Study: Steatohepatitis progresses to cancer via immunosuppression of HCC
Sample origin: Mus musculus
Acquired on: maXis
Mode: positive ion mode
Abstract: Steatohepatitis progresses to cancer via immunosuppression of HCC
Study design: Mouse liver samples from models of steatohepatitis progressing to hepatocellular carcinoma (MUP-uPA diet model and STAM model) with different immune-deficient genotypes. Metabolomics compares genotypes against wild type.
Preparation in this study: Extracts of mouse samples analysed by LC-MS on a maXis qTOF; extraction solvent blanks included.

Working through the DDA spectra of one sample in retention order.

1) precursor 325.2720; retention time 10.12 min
(81.070, 7.0) "C6H9+"
(99.081, 19.0) "C6H11O+"
(147.116, 30.7) "C11H15+"
(163.147, 8.1) "C12H19+"
(165.127, 9.3) "C11H17O+"
(243.213, 7.7)
(261.221, 14.5) "C18H29O+ (C2H8O2 lost)"
(279.230, 100.0) "C18H31O2+ (C2H6O lost)"
(280.235, 22.3)
(325.273, 22.1) "precursor"
Annotation: Ion formula C20H37O3+; adduct and structure open.

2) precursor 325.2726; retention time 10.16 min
(99.080, 14.2) "C6H11O+"
(147.117, 15.0) "C11H15+"
(148.121, 4.6)
(163.153, 7.6)
(165.123, 3.9)
(243.208, 5.3) "C18H27+ (C2H10O3 lost)"
(261.220, 15.0) "C18H29O+ (C2H8O2 lost)"
(279.230, 100.0) "C18H31O2+ (C2H6O lost)"
(280.236, 18.3)
(325.273, 37.5) "precursor"
Annotation: Ion formula C20H37O3+; adduct and structure open.

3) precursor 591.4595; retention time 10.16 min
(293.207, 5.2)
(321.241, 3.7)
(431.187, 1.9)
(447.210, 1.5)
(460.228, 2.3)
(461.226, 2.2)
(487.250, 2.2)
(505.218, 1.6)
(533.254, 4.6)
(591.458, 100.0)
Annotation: No annotation.

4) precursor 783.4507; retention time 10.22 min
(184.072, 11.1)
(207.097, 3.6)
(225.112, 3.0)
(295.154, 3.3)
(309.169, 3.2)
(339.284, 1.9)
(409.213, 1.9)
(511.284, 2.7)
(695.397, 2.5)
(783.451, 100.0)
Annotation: No confident match or formula.

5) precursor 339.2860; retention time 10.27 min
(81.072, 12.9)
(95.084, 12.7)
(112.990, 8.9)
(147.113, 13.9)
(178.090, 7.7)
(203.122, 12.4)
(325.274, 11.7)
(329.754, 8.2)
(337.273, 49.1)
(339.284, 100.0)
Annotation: No annotation.
